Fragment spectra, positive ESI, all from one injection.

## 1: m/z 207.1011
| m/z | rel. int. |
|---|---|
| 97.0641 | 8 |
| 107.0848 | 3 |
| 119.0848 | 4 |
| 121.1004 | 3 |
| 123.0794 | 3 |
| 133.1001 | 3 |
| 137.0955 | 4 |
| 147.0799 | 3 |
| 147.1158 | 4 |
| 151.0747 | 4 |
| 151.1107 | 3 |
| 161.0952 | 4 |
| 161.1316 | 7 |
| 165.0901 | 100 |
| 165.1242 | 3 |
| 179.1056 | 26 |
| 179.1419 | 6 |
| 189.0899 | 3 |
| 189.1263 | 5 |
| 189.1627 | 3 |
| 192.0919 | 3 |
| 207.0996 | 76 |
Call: Composition C12H15O3+; not identified further. Eluted at 8.7 min.
Peaks:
  97.0641 = C6H9O+ (C6H6O2 lost)
  161.0952 = C11H13O+ (CH2O2 lost)
  165.0901 = C10H13O2+ (C2H2O lost)
  179.1056 = C11H15O2+ (CO lost)
  207.0996 = precursor

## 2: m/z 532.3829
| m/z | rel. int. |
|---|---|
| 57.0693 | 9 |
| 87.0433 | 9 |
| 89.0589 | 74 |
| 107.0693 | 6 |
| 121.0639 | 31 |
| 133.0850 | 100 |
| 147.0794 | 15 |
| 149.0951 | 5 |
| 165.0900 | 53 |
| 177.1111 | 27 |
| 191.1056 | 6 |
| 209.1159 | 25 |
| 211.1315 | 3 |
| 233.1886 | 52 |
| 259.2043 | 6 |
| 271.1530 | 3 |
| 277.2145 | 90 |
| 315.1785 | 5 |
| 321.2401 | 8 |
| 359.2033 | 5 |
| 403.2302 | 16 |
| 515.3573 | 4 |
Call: Composition C28H54NO8+; not identified further. Class: Benzene and substituted derivatives. Eluted at 9.5 min.
Peaks:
  57.0693 = C4H9+
  87.0433 = C4H7O2+
  107.0693 = C4H11O3+
  121.0639 = C8H9O+
  147.0794 = C10H11O+
  149.0951 = C10H13O+
  165.0900 = C10H13O2+
  191.1056 = C12H15O2+
  209.1159 = C12H17O3+
  233.1886 = C16H25O+
  259.2043 = C18H27O+
  277.2145 = C18H29O2+
  315.1785 = C16H27O6+
  359.2033 = C18H31O7+ (C10H23NO lost)
  403.2302 = C20H35O8+ (C8H19N lost)

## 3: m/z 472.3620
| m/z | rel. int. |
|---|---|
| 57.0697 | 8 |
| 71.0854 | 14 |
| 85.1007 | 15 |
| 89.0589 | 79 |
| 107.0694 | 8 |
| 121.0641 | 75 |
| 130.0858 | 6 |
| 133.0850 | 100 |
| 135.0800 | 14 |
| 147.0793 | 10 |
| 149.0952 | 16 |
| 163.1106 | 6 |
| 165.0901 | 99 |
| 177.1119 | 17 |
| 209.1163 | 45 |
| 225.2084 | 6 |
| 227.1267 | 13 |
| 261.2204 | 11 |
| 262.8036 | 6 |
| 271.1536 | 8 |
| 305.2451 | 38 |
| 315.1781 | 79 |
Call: Ion C26H50NO6+, likely [M+NH4]+ of C26H46O6; structure open. Class: Benzene and substituted derivatives. Eluted at 10.2 min.
Peaks:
  57.0697 = C4H9+
  71.0854 = C5H11+
  85.1007 = C6H13+
  107.0694 = C4H11O3+
  121.0641 = C8H9O+
  135.0800 = C9H11O+
  147.0793 = C10H11O+
  149.0952 = C10H13O+
  163.1106 = C11H15O+
  165.0901 = C10H13O2+
  209.1163 = C12H17O3+
  227.1267 = C12H19O4+
  315.1781 = C16H27O6+ (C10H23N lost)
Possible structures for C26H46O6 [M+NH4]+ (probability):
  CCCCCCCC(C)(C)c1ccc(OCCOCCOCCOCCOCCO)cc1 (in silico), p=0.07
  CCCCCCCCCCc1ccc(OCCOCCOCCOCCOCCO)cc1 (in silico), p=0.06
  something else, p=0.87

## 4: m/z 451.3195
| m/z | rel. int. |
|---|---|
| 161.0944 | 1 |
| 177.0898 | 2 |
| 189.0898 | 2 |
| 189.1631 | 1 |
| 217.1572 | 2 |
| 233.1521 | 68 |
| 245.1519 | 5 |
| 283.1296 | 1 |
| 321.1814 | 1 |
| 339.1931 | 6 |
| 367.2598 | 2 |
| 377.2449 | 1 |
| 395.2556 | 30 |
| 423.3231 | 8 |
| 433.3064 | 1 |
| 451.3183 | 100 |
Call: Composition C30H43O3+; not identified further. Eluted at 10.3 min.
Peaks:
  233.1521 = C15H21O2+
  245.1519 = C16H21O2+
  339.1931 = C22H27O3+ (C8H16 lost)
  395.2556 = C26H35O3+ (C4H8 lost)
  423.3231 = C29H43O2+ (CO lost)
  451.3183 = precursor

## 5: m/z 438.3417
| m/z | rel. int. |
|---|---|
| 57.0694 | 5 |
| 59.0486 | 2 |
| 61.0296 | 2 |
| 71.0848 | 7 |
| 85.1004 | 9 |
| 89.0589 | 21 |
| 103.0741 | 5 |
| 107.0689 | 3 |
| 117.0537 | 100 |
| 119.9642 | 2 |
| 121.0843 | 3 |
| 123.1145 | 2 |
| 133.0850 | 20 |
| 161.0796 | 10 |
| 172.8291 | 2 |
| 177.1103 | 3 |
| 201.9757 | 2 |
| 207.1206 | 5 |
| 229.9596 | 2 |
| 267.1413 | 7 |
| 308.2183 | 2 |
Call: Ion C22H48NO7+, likely [M+NH4]+ of C22H44O7; structure open. Eluted at 10.3 min.
Peaks:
  57.0694 = C4H9+
  71.0848 = C5H11+
  85.1004 = C6H13+
  89.0589 = C4H9O2+
  103.0741 = C5H11O2+
  117.0537 = C5H9O3+
  133.0850 = C6H13O3+
  161.0796 = C7H13O4+
  207.1206 = C9H19O5+
  267.1413 = C11H23O7+ (C11H25N lost)
Possible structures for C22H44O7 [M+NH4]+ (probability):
  CCCCCCCCCCCOCCOCCOCCOCCOCC(=O)OC (in silico), p=0.17
  something else, p=0.83

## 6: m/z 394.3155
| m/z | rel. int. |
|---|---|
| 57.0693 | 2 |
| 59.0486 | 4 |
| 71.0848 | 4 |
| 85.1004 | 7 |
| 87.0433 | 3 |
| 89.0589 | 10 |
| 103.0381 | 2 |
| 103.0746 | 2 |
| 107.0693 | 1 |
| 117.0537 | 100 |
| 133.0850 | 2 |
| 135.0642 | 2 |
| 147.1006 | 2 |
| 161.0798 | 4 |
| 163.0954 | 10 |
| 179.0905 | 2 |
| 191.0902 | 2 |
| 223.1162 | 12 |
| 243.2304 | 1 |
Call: Ion C20H44NO6+, likely [M+NH4]+ of C20H40O6; structure open. Class: Carboxylic acids and derivatives. Eluted at 10.3 min.
Peaks:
  71.0848 = C5H11+
  85.1004 = C6H13+
  89.0589 = C4H9O2+
  117.0537 = C5H9O3+
  161.0798 = C7H13O4+
  163.0954 = C7H15O4+
  223.1162 = C9H19O6+ (C11H25N lost)
Possible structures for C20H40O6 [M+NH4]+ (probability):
  CCCCCCCCCCCOCCOCCOCCOCC(=O)OC (in silico), p=0.12
  something else, p=0.88

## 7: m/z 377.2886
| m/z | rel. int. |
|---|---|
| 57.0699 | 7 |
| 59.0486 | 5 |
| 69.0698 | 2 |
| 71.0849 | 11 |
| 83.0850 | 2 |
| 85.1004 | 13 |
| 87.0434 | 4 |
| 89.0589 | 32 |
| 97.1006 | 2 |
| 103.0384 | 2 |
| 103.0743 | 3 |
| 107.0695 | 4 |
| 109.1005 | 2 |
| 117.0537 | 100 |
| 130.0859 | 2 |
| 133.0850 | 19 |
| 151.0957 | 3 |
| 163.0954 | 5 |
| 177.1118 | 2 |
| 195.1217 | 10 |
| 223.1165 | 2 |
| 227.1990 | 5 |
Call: Ion C20H41O6+, likely [M+H]+ of C20H40O6; structure open. Eluted at 10.3 min.
Peaks:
  57.0699 = C4H9+
  59.0486 = C3H7O+
  71.0849 = C5H11+
  85.1004 = C6H13+
  87.0434 = C4H7O2+
  89.0589 = C4H9O2+
  107.0695 = C4H11O3+
  117.0537 = C5H9O3+
  133.0850 = C6H13O3+
  163.0954 = C7H15O4+
  195.1217 = C8H19O5+ (C12H22O lost)
  227.1990 = C14H27O2+ (C6H14O4 lost)
Possible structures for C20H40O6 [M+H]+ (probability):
  CCCCCCCCCCCOCCOCCOCCOCC(=O)OC (in silico), p=0.15
  something else, p=0.85

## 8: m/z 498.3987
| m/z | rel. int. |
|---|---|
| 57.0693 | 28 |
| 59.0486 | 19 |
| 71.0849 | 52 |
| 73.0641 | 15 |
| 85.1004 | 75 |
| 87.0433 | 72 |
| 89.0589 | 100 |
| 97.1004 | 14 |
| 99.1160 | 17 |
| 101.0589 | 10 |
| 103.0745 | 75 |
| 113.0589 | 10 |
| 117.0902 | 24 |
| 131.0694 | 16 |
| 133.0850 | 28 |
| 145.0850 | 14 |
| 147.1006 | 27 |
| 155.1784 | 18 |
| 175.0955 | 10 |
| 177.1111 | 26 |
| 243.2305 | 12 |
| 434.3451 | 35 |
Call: Composition C25H56NO8+; not identified further. Eluted at 10.4 min.
Peaks:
  57.0693 = C4H9+
  59.0486 = C3H7O+
  71.0849 = C5H11+
  73.0641 = C4H9O+
  85.1004 = C6H13+
  87.0433 = C4H7O2+
  89.0589 = C4H9O2+
  97.1004 = C7H13+
  99.1160 = C7H15+
  101.0589 = C5H9O2+
  103.0745 = C5H11O2+
  113.0589 = C6H9O2+
  117.0902 = C6H13O2+
  131.0694 = C6H11O3+
  133.0850 = C6H13O3+
  145.0850 = C7H13O3+
  147.1006 = C7H15O3+
  155.1784 = C11H23+
  175.0955 = C8H15O4+
  177.1111 = C8H17O4+
  243.2305 = C15H31O2+
  434.3451 = C23H48NO6+ (C2H8O2 lost)

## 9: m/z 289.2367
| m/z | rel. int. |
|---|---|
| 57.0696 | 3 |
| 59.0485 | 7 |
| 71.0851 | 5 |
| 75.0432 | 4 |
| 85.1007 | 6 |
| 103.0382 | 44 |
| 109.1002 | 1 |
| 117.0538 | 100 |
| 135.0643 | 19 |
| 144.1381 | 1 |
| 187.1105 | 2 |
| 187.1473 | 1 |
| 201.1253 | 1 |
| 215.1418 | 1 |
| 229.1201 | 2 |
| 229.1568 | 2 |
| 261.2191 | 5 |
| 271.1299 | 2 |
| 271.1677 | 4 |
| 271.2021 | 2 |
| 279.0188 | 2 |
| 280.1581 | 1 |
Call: Ion C16H33O4+, likely [M+H]+ of C16H32O4; structure open. Eluted at 10.4 min.
Peaks:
  59.0485 = C3H7O+
  71.0851 = C5H11+
  85.1007 = C6H13+
  103.0382 = C4H7O3+ (C12H26O lost)
  117.0538 = C5H9O3+ (C11H24O lost)
  135.0643 = C5H11O4+ (C11H22 lost)

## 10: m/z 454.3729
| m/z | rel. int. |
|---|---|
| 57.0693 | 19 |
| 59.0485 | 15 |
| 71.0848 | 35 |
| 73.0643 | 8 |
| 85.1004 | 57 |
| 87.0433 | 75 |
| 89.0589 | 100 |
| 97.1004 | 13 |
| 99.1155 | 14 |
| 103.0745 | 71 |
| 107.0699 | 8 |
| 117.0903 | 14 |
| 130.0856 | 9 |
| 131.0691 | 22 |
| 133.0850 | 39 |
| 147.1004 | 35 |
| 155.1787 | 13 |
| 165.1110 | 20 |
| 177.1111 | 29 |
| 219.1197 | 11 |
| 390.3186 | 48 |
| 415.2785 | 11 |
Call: Composition C23H52NO7+; not identified further. Eluted at 10.4 min.
Peaks:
  57.0693 = C4H9+
  59.0485 = C3H7O+
  71.0848 = C5H11+
  73.0643 = C4H9O+
  85.1004 = C6H13+
  87.0433 = C4H7O2+
  89.0589 = C4H9O2+
  97.1004 = C7H13+
  99.1155 = C7H15+
  103.0745 = C5H11O2+
  107.0699 = C4H11O3+
  117.0903 = C6H13O2+
  131.0691 = C6H11O3+
  133.0850 = C6H13O3+
  147.1004 = C7H15O3+
  155.1787 = C11H23+
  165.1110 = C7H17O4+
  177.1111 = C8H17O4+
  390.3186 = C21H44NO5+ (C2H8O2 lost)

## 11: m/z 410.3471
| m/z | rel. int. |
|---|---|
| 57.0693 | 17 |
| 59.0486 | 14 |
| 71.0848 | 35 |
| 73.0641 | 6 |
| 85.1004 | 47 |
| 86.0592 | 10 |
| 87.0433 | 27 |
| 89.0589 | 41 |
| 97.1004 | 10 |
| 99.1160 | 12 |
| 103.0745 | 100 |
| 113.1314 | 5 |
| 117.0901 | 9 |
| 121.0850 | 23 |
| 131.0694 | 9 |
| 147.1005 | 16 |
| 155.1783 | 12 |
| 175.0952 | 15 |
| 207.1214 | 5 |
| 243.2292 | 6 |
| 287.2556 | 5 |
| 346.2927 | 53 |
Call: Composition C21H48NO6+; not identified further. Eluted at 10.5 min.
Peaks:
  57.0693 = C4H9+
  59.0486 = C3H7O+
  71.0848 = C5H11+
  73.0641 = C4H9O+
  85.1004 = C6H13+
  87.0433 = C4H7O2+
  97.1004 = C7H13+
  99.1160 = C7H15+
  103.0745 = C5H11O2+
  113.1314 = C8H17+
  117.0901 = C6H13O2+
  121.0850 = C5H13O3+
  131.0694 = C6H11O3+
  147.1005 = C7H15O3+
  155.1783 = C11H23+
  175.0952 = C8H15O4+
  207.1214 = C9H19O5+
  346.2927 = C19H40NO4+ (C2H8O2 lost)

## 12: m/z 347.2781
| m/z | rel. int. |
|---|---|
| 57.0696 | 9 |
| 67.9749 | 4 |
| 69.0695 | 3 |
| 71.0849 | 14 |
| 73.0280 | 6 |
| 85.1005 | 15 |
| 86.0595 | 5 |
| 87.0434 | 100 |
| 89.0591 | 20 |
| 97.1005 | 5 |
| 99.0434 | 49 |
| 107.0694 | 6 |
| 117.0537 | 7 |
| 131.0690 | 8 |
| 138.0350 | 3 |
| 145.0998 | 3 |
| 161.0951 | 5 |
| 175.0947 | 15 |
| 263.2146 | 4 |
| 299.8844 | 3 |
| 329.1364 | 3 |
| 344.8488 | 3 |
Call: Ion C19H39O5+, likely [M+H]+ of C19H38O5; structure open. Eluted at 10.5 min.
Peaks:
  57.0696 = C4H9+
  71.0849 = C5H11+
  73.0280 = C3H5O2+
  85.1005 = C6H13+
  87.0434 = C4H7O2+
  97.1005 = C7H13+
  99.0434 = C5H7O2+
  107.0694 = C4H11O3+
  117.0537 = C5H9O3+
  131.0690 = C6H11O3+
  161.0951 = C11H13O+ (C8H26O4 lost)
  175.0947 = C8H15O4+ (C11H24O lost)

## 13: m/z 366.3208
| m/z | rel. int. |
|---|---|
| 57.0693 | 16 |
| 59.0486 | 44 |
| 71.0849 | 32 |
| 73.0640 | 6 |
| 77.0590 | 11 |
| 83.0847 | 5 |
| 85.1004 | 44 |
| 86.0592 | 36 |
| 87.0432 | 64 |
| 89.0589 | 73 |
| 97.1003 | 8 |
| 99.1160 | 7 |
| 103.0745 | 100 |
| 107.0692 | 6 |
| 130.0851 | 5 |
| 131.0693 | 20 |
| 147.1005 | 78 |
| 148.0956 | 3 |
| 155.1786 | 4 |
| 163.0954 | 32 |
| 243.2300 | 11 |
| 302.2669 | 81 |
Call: Composition C19H44NO5+; not identified further. Class: Organooxygen compounds. Eluted at 10.5 min.
Peaks:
  57.0693 = C4H9+
  59.0486 = C3H7O+
  71.0849 = C5H11+
  73.0640 = C4H9O+
  77.0590 = C3H9O2+
  83.0847 = C6H11+
  85.1004 = C6H13+
  87.0432 = C4H7O2+
  97.1003 = C7H13+
  99.1160 = C7H15+
  103.0745 = C5H11O2+
  107.0692 = C4H11O3+
  131.0693 = C6H11O3+
  147.1005 = C7H15O3+
  163.0954 = C7H15O4+
  302.2669 = C17H36NO3+ (C2H8O2 lost)

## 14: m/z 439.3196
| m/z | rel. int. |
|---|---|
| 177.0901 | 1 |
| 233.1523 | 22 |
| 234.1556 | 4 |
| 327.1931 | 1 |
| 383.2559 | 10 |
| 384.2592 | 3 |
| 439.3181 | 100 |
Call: Ion C29H43O3+, likely [M+H]+ of C29H42O3; structure open. Eluted at 10.8 min.
Peaks:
  177.0901 = C11H13O2+
  233.1523 = C15H21O2+
  383.2559 = C25H35O3+ (C4H8 lost)
  439.3181 = precursor
Possible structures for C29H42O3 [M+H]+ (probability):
  bis(3,5-ditert-butyl-4-hydroxyphenyl)methanone, CC(C)(C)c1cc(C(=O)c2cc(C(C)(C)C)c(O)c(C(C)(C)C)c2)cc(C(C)(C)C)c1O, p=0.30
  (2,4-ditert-butylphenyl) 3,5-ditert-butyl-4-hydroxybenzoate, CC(C)(C)c1ccc(OC(=O)c2cc(C(C)(C)C)c(O)c(C(C)(C)C)c2)c(C(C)(C)C)c1, p=0.22
  bis(2,6-ditert-butyl-4-hydroxyphenyl)methanone, CC(C)(C)c1cc(O)cc(C(C)(C)C)c1C(=O)c1c(C(C)(C)C)cc(O)cc1C(C)(C)C, p=0.07
  bis(2,5-ditert-butyl-4-hydroxyphenyl)methanone, CC(C)(C)c1cc(C(=O)c2cc(C(C)(C)C)c(O)cc2C(C)(C)C)c(C(C)(C)C)cc1O, p=0.04
  bis(2,3-ditert-butyl-4-hydroxyphenyl)methanone, CC(C)(C)c1c(O)ccc(C(=O)c2ccc(O)c(C(C)(C)C)c2C(C)(C)C)c1C(C)(C)C, p=0.04
  something else, p=0.33

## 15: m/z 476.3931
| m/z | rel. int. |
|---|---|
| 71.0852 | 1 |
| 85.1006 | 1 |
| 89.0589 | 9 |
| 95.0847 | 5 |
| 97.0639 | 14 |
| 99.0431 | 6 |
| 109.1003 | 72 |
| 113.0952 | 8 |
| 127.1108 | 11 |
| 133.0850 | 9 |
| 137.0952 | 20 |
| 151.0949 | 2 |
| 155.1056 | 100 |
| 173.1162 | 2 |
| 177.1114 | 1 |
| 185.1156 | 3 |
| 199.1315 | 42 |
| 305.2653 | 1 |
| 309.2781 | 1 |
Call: Best ion formula, uncertain: C26H54NO6+. This ion alone may not settle the call. Eluted at 10.9 min.
Peaks:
  95.0847 = C7H11+
  97.0639 = C6H9O+
  99.0431 = C5H7O2+
  109.1003 = C8H13+
  113.0952 = C7H13O+
  127.1108 = C8H15O+
  137.0952 = C9H13O+
  155.1056 = C9H15O2+
  199.1315 = C11H19O3+

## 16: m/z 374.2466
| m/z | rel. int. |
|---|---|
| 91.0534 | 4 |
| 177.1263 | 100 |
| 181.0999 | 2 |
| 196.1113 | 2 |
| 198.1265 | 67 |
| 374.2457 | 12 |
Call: Composition C26H32NO+; not identified further. Class: Benzene and substituted derivatives. Eluted at 10.9 min.
Peaks:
  177.1263 = C12H17O+ (C14H15N lost)
  198.1265 = C14H16N+ (C12H16O lost)
  374.2457 = precursor

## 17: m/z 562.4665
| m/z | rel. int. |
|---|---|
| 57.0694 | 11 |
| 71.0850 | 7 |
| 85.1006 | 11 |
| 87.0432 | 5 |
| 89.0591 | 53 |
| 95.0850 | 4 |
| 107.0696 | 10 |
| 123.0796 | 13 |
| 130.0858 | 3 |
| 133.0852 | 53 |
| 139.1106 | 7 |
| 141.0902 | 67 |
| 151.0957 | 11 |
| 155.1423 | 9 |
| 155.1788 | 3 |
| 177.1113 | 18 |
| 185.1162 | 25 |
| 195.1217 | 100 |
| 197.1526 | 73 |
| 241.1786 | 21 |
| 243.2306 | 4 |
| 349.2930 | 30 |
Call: Ion C31H64NO7+, likely [M+NH4]+ of C31H60O7; structure open. Eluted at 11.1 min.
Peaks:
  57.0694 = C4H9+
  71.0850 = C5H11+
  85.1006 = C6H13+
  87.0432 = C4H7O2+
  95.0850 = C7H11+
  107.0696 = C4H11O3+
  123.0796 = C8H11O+
  139.1106 = C9H15O+
  141.0902 = C8H13O2+
  151.0957 = C6H15O4+
  155.1423 = C10H19O+
  185.1162 = C10H17O3+
  195.1217 = C8H19O5+
  197.1526 = C12H21O2+
  241.1786 = C14H25O3+
  243.2306 = C15H31O2+
  349.2930 = C19H41O5+

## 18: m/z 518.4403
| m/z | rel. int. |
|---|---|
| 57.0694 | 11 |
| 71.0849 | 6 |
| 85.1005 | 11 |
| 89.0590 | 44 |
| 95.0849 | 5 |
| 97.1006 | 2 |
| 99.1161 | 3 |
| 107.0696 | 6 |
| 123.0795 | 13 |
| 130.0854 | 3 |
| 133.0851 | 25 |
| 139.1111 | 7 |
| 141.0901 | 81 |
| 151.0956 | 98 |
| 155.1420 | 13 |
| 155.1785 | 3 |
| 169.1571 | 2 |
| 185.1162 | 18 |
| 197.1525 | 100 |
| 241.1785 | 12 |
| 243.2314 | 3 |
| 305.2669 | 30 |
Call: Ion C29H60NO6+, likely [M+NH4]+ of C29H56O6; structure open. Eluted at 11.2 min.
Peaks:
  57.0694 = C4H9+
  71.0849 = C5H11+
  85.1005 = C6H13+
  95.0849 = C7H11+
  107.0696 = C4H11O3+
  123.0795 = C8H11O+
  139.1111 = C9H15O+
  141.0901 = C8H13O2+
  151.0956 = C6H15O4+
  155.1420 = C10H19O+
  185.1162 = C10H17O3+
  197.1525 = C12H21O2+
  241.1785 = C14H25O3+
  305.2669 = C17H37O4+

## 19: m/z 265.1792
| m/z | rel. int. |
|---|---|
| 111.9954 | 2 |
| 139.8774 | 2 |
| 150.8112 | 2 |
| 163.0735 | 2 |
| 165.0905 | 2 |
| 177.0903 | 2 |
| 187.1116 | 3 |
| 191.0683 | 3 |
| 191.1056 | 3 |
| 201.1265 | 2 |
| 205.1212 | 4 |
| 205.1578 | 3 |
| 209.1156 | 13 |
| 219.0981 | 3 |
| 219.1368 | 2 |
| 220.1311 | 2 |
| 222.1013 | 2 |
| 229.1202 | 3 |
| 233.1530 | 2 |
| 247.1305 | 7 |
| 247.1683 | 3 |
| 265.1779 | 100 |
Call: Composition C16H25O3+; not identified further. Eluted at 14.8 min.
Peaks:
  163.0735 = C10H11O2+ (C6H14O lost)
  165.0905 = C10H13O2+ (C6H12O lost)
  177.0903 = C11H13O2+ (C5H12O lost)
  191.1056 = C12H15O2+ (C4H10O lost)
  201.1265 = C14H17O+ (C2H8O2 lost)
  205.1212 = C13H17O2+ (C3H8O lost)
  205.1578 = C14H21O+ (C2H4O2 lost)
  209.1156 = C12H17O3+ (C4H8 lost)
  219.1368 = C14H19O2+ (C2H6O lost)
  247.1683 = C16H23O2+ (H2O lost)
  265.1779 = precursor

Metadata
Source given for the study: environmental samples
Acquired on: LTQ Orbitrap Elite
Study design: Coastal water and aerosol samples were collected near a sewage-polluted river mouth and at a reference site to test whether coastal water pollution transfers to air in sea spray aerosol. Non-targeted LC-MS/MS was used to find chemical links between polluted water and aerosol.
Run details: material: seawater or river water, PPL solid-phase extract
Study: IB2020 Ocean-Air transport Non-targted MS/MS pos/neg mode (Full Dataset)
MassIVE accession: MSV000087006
